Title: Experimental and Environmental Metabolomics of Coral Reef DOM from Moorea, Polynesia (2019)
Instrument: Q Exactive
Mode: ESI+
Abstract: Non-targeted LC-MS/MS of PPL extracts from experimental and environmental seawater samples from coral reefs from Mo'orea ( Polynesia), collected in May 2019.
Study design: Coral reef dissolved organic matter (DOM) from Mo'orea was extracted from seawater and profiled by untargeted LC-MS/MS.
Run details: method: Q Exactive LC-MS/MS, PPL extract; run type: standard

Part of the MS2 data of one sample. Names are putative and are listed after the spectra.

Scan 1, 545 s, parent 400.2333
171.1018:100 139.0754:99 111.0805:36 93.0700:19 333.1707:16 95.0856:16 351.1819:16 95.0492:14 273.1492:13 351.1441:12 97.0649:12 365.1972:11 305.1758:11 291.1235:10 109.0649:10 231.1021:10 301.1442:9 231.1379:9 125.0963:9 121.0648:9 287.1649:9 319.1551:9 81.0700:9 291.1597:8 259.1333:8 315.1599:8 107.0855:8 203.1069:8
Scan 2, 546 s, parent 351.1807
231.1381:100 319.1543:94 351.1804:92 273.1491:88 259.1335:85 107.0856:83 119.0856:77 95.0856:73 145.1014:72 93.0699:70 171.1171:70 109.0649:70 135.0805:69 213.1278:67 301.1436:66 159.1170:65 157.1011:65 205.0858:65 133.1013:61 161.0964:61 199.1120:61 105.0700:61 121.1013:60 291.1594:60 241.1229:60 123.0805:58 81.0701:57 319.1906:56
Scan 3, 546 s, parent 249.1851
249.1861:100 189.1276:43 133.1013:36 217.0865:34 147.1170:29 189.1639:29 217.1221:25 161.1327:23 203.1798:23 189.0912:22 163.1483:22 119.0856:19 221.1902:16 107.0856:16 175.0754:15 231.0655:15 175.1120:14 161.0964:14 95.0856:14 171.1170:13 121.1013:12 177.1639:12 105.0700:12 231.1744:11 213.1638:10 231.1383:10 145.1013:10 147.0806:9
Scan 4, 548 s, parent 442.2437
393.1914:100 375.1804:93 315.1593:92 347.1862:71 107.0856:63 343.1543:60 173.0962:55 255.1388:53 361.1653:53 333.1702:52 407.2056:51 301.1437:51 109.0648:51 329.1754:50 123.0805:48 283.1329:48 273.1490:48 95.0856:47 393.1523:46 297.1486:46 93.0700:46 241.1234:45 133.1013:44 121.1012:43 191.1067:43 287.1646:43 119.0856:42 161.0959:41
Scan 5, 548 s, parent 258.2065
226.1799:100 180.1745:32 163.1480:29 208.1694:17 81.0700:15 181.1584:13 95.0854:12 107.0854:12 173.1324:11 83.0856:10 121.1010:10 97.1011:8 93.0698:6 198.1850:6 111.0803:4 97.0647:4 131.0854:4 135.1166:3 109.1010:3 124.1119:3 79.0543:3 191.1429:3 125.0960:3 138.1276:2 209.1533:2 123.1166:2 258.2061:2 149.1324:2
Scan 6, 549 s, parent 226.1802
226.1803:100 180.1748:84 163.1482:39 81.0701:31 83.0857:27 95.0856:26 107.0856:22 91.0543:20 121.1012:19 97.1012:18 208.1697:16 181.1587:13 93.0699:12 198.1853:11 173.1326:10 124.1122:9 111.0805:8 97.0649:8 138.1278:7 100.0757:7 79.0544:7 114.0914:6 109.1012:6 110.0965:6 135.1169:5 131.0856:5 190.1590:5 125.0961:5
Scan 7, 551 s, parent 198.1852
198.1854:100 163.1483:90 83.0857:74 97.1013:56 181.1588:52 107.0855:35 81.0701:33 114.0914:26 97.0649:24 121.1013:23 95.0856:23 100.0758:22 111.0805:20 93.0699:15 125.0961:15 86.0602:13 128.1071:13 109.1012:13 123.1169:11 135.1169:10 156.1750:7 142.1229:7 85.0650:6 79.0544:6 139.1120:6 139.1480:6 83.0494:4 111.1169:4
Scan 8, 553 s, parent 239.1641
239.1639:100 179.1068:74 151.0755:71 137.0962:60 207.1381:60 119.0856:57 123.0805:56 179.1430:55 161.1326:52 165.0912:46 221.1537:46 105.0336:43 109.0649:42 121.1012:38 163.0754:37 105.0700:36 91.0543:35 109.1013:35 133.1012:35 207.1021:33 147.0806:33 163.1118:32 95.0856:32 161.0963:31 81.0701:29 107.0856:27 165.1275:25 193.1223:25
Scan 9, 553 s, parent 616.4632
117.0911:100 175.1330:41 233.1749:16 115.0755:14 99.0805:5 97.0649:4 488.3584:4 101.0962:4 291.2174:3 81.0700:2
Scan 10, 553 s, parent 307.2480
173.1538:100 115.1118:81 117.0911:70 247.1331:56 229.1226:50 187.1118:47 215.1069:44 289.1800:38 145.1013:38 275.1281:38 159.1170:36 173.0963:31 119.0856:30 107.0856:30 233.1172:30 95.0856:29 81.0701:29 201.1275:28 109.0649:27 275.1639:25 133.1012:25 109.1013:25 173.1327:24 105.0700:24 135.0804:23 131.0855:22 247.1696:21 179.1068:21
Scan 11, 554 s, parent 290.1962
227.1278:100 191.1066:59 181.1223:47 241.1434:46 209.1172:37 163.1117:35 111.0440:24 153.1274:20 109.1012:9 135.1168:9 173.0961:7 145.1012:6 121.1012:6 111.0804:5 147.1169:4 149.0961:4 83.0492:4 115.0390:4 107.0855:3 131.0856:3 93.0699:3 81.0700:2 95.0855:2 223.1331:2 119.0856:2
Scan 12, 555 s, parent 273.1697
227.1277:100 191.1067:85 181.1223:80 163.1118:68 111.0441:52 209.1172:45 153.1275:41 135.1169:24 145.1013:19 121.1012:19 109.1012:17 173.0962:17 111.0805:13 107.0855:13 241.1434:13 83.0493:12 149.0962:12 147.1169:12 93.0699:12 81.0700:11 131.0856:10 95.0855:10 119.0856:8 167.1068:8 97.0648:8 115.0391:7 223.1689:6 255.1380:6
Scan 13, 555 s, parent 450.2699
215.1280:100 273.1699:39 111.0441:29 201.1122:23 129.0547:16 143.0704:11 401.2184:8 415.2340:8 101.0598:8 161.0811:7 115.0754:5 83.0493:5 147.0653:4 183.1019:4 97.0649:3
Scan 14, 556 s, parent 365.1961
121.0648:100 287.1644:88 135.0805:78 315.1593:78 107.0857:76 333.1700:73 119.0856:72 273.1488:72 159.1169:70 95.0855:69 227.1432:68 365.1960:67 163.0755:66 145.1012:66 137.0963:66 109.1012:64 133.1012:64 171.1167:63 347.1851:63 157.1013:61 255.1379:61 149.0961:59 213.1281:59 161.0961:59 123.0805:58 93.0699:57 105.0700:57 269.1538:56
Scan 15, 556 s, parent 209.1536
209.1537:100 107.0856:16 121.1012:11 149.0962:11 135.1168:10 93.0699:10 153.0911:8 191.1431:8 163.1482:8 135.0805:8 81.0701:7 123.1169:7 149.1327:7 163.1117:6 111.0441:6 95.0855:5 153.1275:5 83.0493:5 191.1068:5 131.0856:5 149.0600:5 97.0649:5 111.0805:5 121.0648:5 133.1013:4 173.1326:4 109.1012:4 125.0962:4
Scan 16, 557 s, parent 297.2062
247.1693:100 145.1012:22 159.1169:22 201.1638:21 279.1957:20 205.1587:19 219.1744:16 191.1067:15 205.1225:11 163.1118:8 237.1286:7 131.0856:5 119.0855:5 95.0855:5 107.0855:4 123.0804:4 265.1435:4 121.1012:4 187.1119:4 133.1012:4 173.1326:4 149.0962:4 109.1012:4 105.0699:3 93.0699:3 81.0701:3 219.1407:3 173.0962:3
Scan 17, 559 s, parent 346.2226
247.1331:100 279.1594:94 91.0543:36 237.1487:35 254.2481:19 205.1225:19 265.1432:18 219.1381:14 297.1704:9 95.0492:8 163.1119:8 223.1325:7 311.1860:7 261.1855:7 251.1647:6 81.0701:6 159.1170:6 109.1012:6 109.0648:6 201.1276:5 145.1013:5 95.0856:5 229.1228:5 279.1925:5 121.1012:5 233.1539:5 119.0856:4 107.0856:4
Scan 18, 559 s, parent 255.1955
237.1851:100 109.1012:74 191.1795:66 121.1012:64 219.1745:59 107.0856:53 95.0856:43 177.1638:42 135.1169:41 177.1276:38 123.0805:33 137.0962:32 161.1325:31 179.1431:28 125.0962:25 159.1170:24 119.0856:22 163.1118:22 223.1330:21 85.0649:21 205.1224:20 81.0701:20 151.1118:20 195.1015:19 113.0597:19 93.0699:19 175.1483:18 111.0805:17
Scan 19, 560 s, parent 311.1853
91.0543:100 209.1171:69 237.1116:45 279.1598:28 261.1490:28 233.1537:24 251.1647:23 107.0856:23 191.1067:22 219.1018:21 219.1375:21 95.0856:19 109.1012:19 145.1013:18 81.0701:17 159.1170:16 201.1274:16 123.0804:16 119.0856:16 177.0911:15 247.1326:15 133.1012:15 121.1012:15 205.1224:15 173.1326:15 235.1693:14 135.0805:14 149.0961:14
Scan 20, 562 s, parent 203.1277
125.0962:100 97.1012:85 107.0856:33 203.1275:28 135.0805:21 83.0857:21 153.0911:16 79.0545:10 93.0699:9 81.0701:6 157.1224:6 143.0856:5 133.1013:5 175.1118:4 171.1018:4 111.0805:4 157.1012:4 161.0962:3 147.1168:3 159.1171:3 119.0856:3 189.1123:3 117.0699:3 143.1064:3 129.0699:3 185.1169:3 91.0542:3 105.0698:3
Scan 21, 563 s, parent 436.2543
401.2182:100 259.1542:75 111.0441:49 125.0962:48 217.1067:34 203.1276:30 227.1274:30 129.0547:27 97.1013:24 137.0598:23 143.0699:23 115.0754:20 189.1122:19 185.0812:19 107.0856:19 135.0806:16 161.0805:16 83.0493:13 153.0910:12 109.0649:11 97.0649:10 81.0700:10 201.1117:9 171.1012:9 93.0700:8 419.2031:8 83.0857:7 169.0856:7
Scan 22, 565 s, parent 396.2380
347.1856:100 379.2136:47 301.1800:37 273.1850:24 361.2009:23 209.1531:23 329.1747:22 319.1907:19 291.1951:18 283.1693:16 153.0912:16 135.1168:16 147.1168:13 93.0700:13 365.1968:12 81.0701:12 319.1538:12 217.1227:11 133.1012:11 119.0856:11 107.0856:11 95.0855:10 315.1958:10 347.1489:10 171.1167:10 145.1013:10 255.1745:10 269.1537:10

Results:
1 (400.2333): Ion C20H34NO7+, likely [M+NH4]+ of C20H30O7; structure open.
2 (351.1807): Best ion formula, uncertain: C19H27O6+. This ion alone may not settle the call.
3 (249.1851): The ion is C16H25O2+.
4 (442.2437): Ion C22H36NO8+, likely [M+NH4]+ of C22H32O8; structure open.
5 (258.2065): The ion is C14H28NO3+.
6 (226.1802): Level 3: related to the [M+H-H2O]+ ion of Brassylic acid, O=C(O)CCCCCCCCCCCC(=O)O, with +HN -O (-0.9840 Da). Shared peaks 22, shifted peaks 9. That gives C13H24NO2+. Probably O replaced by NH (such as acid to amide); the site is not known. The formula is firmer than the structure. Possibly an in-source product of 5.
7 (198.1852): Level 3: related to the [M+H-H2O]+ ion of 3-hydroxylauric acid, CCCCCCCCCC(O)CC(=O)O, with +HN -O (-0.9840 Da). (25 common, 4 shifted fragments) That gives C12H24NO+. Suggests O replaced by NH (such as acid to amide).
8 (239.1641): Ion C14H23O3+, likely [M+H]+ of C14H22O3; structure open.
9 (616.4632): PPG (10), CC(O)COC(C)COC(C)COC(C)COC(C)COC(C)COC(C)COC(C)COC(C)COC(C)CO or a close isomer (C30H62O11, [M+NH4]+). Likely class: Organooxygen compounds.
Structure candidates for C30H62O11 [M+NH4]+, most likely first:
- PPG (10), CC(O)COC(C)COC(C)COC(C)COC(C)COC(C)COC(C)COC(C)COC(C)COC(C)CO, p=0.48
- CC(O)COC(C)COC(C)COC(C)COC(C)COCC(C)OCC(C)OCC(C)OCC(C)OCC(C)O, p=0.10
- none of these, p=0.42
10 (307.2480): Ion C16H35O5+, likely [M+H]+ of C16H34O5; structure open.
Structure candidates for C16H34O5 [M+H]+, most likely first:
- CCCCOCC(C)OCC(C)OCC(C)OCC(C)O, p=0.09
- 2-[2-[2-(2-butoxypropoxy)propoxy]propoxy]propan-1-ol, CCCCOC(C)COC(C)COC(C)COC(C)CO, p=0.04
- none of these, p=0.87
11 (290.1962): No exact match. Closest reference: 4-Oxododecanedioic acid, O=C(O)CCCCCCCC(=O)CCC(=O)O ([M+NH4]+ 262.1649), shifted by +28.0313 (+C2H4). 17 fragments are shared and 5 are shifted. Likely C14H24O5, observed as [M+NH4]+. Treat the relationship as a lead only.
12 (273.1697): The ion is C14H25O5+.
13 (450.2699): Ion C21H40NO9+, likely [M+NH4]+ of C21H36O9; structure open.
14 (365.1961): Ion C20H29O6+, likely [M+H]+ of C20H28O6; structure open.
15 (209.1536): The ion is C13H21O2+.
16 (297.2062): The ion is C17H29O4+.
17 (346.2226): Ion C17H32NO6+, likely [M+NH4]+ of C17H28O6; structure open.
18 (255.1955): The ion is C15H27O3+.
19 (311.1853): The ion is C17H27O5+.
20 (203.1277): The ion is C10H19O4+. May be an in-source fragment. May be an in-source fragment of 21.
21 (436.2543): Ion C20H38NO9+, likely [M+NH4]+ of C20H34O9; structure open.
22 (396.2380): Ion C21H34NO6+, likely [M+NH4]+ of C21H30O6; structure open.
